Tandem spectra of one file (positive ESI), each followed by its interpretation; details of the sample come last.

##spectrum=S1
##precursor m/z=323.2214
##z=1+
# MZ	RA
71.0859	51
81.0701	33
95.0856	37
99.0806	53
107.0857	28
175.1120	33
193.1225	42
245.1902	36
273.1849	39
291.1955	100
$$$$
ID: Composition C19H31O4+; not identified further. (p = 1.00). Eluted at 4.6 min.
Assigned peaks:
- 71.0859 C5H11+
- 81.0701 C6H9+
- 95.0856 C7H11+
- 99.0806 C6H11O+
- 107.0857 C8H11+
- 175.1120 C12H15O+
- 193.1225 C12H17O2+
- 245.1902 C17H25O+
- 273.1849 C18H25O2+
- 291.1955 C18H27O3+

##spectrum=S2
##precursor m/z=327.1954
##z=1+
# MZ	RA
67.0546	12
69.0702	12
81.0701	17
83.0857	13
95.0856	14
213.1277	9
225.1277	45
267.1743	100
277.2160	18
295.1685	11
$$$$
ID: Composition C21H27O3+; not identified further. (p = 0.98). Eluted at 4.6 min.
Structure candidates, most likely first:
- COC(=O)C1(C)CCCC2(C)C1=CC(=O)c1cc(C(C)C)ccc12 as [M+H]+ 0.30
- COC(=O)C1(C)CCCC2(C)c3ccc(C(C)C)cc3C(=O)C(O)C12 as [M+H-H2O]+ 0.18
- other 0.52
Assigned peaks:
- 67.0546 C5H7+
- 69.0702 C5H9+
- 81.0701 C6H9+
- 83.0857 C6H11+
- 95.0856 C7H11+
- 213.1277 C15H17O+
- 225.1277 C16H17O+
- 267.1743 C19H23O+
- 295.1685 C20H23O2+

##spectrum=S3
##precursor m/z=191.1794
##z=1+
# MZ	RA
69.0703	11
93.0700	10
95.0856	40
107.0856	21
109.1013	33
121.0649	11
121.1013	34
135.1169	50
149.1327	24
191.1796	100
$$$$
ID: Composition C14H23+; not identified further. (p = 1.00). Eluted at 4.7 min.
Assigned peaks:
- 69.0703 C5H9+
- 93.0700 C7H9+
- 95.0856 C7H11+
- 107.0856 C8H11+
- 109.1013 C8H13+
- 149.1327 C11H17+
- 191.1796 C14H23+ precursor

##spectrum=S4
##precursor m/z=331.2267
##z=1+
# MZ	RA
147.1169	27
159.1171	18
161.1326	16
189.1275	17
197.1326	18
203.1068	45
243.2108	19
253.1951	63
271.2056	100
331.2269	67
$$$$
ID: Composition C21H31O3+; not identified further. Class: Prenol lipids. (p = 1.00). Eluted at 4.7 min.
Assigned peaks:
- 161.1326 C12H17+
- 189.1275 C13H17O+
- 197.1326 C15H17+
- 203.1068 C13H15O2+
- 243.2108 C18H27+
- 253.1951 C19H25+
- 271.2056 C19H27O+
- 331.2269 C21H31O3+ precursor

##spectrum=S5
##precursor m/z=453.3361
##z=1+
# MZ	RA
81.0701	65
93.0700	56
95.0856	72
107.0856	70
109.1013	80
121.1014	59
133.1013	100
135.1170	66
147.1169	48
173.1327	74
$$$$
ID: Composition C30H45O3+; not identified further. (p = 1.00). Eluted at 4.7 min.
Assigned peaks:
- 81.0701 C6H9+
- 93.0700 C7H9+
- 95.0856 C7H11+
- 107.0856 C8H11+
- 109.1013 C8H13+

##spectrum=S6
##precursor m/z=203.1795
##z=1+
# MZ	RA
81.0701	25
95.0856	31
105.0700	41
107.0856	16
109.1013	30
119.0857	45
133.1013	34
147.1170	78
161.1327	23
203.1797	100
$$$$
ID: Composition C15H23+; not identified further. (p = 1.00). Eluted at 4.7 min.
Assigned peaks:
- 81.0701 C6H9+
- 95.0856 C7H11+
- 105.0700 C8H9+
- 107.0856 C8H11+
- 109.1013 C8H13+
- 119.0857 C9H11+
- 161.1327 C12H17+
- 203.1797 C15H23+ precursor

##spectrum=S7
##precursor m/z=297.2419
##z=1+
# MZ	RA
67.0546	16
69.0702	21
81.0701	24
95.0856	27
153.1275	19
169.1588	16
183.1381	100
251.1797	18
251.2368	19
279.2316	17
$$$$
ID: Composition C18H33O3+; not identified further. (p = 1.00). Eluted at 4.7 min.
Assigned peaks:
- 67.0546 C5H7+
- 69.0702 C5H9+
- 81.0701 C6H9+
- 95.0856 C7H11+
- 153.1275 C10H17O+
- 169.1588 C11H21O+
- 183.1381 C11H19O2+
- 251.2368 C17H31O+
- 279.2316 C18H31O2+

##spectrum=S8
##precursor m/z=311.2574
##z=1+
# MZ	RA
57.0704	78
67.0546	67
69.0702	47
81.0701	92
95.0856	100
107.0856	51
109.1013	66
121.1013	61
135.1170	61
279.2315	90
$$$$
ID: Composition C19H35O3+; not identified further. Class: Fatty Acyls. (p = 1.00). Eluted at 4.7 min.
Assigned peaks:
- 57.0704 C4H9+
- 67.0546 C5H7+
- 69.0702 C5H9+
- 81.0701 C6H9+
- 95.0856 C7H11+
- 107.0856 C8H11+
- 109.1013 C8H13+
- 279.2315 C18H31O2+

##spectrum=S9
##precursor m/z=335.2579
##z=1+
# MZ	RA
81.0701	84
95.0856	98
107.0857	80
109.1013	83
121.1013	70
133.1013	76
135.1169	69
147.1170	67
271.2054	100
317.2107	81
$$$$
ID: Composition C21H35O3+; not identified further. (p = 1.00). Eluted at 4.8 min.
Structure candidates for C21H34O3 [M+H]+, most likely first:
- CCOC12CCC3C(CCC4C(C)(C)CCCC43C)(C1)OC(=O)C2 0.06
- COC1OCC2(C)CCCC13C2CCC12CC(CCC13)C(C)(O)C2 0.05
- other 0.89
Assigned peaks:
- 81.0701 C6H9+
- 95.0856 C7H11+
- 107.0857 C8H11+
- 109.1013 C8H13+
- 271.2054 C19H27O+

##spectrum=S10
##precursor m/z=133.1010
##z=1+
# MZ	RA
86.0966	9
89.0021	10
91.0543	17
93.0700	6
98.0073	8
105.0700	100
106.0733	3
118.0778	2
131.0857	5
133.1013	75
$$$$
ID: Composition C10H13+; not identified further. (p = 1.00) May be an in-source fragment of S5. Eluted at 4.8 min.
Assigned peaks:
- 91.0543 C7H7+
- 93.0700 C7H9+
- 105.0700 C8H9+

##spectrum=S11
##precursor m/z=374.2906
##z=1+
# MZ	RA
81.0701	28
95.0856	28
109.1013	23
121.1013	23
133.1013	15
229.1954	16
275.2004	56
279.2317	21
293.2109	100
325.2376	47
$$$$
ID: C20H40NO5+; most likely C20H36O5 as [M+NH4]+. No structure assigned. (p = 0.97). Eluted at 4.8 min.
Assigned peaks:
- 81.0701 C6H9+
- 95.0856 C7H11+
- 109.1013 C8H13+
- 229.1954 C17H25+
- 275.2004 C18H27O2+
- 279.2317 C18H31O2+
- 293.2109 C18H29O3+
- 325.2376 C19H33O4+

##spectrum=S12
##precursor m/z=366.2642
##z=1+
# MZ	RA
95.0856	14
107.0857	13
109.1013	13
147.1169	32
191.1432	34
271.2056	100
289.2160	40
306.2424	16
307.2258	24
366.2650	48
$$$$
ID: Composition C21H36NO4+; not identified further. (p = 1.00). Eluted at 4.8 min.
Assigned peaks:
- 95.0856 C7H11+
- 107.0857 C8H11+
- 109.1013 C8H13+
- 191.1432 C13H19O+
- 271.2056 C19H27O+
- 289.2160 C19H29O2+
- 306.2424 C19H32NO2+
- 307.2258 C19H31O3+
- 366.2650 C21H36NO4+ precursor

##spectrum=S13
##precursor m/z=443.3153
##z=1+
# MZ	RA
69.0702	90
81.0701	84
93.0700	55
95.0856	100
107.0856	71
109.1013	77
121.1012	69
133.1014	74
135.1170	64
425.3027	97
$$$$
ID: Composition C28H43O4+; not identified further. (p = 1.00). Eluted at 4.8 min.
Assigned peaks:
- 69.0702 C5H9+
- 81.0701 C6H9+
- 93.0700 C7H9+
- 95.0856 C7H11+
- 107.0856 C8H11+
- 109.1013 C8H13+

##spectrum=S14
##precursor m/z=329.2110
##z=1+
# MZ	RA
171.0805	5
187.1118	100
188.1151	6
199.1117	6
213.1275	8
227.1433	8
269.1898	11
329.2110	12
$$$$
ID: Composition C21H29O3+; not identified further. Class: Prenol lipids. (p = 1.00). Eluted at 4.8 min.
Assigned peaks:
- 171.0805 C12H11O+
- 187.1118 C13H15O+
- 199.1117 C14H15O+
- 213.1275 C15H17O+
- 227.1433 C16H19O+
- 269.1898 C19H25O+
- 329.2110 C21H29O3+ precursor

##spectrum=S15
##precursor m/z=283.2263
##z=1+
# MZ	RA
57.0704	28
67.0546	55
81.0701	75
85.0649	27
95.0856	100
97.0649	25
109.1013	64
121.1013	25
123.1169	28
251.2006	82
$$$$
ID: Composition C17H31O3+; not identified further. (p = 0.98). Eluted at 4.9 min.
Assigned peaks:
- 57.0704 C4H9+
- 67.0546 C5H7+
- 81.0701 C6H9+
- 85.0649 C5H9O+
- 95.0856 C7H11+
- 97.0649 C6H9O+
- 109.1013 C8H13+
- 251.2006 C16H27O2+

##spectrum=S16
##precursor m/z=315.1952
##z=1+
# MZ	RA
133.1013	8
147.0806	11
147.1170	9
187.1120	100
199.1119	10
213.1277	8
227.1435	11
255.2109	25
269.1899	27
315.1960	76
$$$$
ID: Level 3: C20H26O3 | [M+H]+ | 1,4a-dimethyl-9-oxo-7-propan-2-yl-3,4,10,10a-tetrahydro-2H-phenanthrene-1-carboxylic acid or isomer | CC(C)c1ccc2c(c1)C(=O)CC1C(C)(C(=O)O)CCCC21C. Class: Prenol lipids. Eluted at 4.9 min.
Assigned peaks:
- 147.0806 C10H11O+
- 187.1120 C13H15O+
- 199.1119 C14H15O+
- 213.1277 C15H17O+
- 227.1435 C16H19O+
- 269.1899 C19H25O+
- 315.1960 C20H27O3+ precursor

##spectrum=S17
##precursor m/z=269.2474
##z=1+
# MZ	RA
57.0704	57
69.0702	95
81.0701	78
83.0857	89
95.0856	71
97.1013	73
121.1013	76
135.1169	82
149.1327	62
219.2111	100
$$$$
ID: Composition C17H33O2+; not identified further. Class: Fatty Acyls. (p = 1.00). Eluted at 5.0 min.
Structure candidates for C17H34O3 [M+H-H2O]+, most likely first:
- methyl 7-hydroxyhexadecanoate, CCCCCCCCCC(O)CCCCCC(=O)OC 0.07
- methyl 10-hydroxyhexadecanoate, CCCCCCC(O)CCCCCCCCC(=O)OC 0.07
- methyl 8-hydroxyhexadecanoate, CCCCCCCCC(O)CCCCCCC(=O)OC 0.06
- methyl 6-hydroxyhexadecanoate, CCCCCCCCCCC(O)CCCCC(=O)OC 0.05
- methyl 9-hydroxyhexadecanoate, CCCCCCCC(O)CCCCCCCC(=O)OC 0.03
- other 0.72
Assigned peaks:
- 57.0704 C4H9+
- 69.0702 C5H9+
- 81.0701 C6H9+
- 83.0857 C6H11+
- 95.0856 C7H11+
- 97.1013 C7H13+
- 219.2111 C16H27+

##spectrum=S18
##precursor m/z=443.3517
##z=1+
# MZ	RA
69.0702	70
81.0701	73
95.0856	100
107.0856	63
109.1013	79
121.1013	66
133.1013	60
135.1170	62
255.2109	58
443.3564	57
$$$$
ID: No confident match or formula. Eluted at 5.0 min.

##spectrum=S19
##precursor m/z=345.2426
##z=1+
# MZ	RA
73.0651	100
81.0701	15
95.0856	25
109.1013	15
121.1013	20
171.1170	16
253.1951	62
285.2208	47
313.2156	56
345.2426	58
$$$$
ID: Composition C22H33O3+; not identified further. (p = 0.99). Eluted at 5.0 min.
Assigned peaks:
- 73.0651 C4H9O+
- 81.0701 C6H9+
- 95.0856 C7H11+
- 109.1013 C8H13+
- 171.1170 C13H15+
- 253.1951 C19H25+
- 285.2208 C20H29O+
- 313.2156 C21H29O2+
- 345.2426 C22H33O3+ precursor

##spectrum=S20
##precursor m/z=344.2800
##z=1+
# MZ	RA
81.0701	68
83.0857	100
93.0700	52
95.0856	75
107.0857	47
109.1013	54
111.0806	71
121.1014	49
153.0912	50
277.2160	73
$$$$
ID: C19H38NO4+; most likely C19H34O4 as [M+NH4]+. No structure assigned. (p = 0.95). Eluted at 5.0 min.
Assigned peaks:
- 81.0701 C6H9+
- 83.0857 C6H11+
- 93.0700 C7H9+
- 95.0856 C7H11+
- 107.0857 C8H11+
- 109.1013 C8H13+
- 111.0806 C7H11O+
- 153.0912 C9H13O2+
- 277.2160 C18H29O2+

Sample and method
Source given for the study: environmental samples
MS platform: Q Exactive
Preparation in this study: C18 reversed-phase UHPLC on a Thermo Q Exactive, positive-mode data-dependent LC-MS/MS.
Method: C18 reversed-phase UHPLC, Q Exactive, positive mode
Project: EMP 500 Metabolomics
Accession: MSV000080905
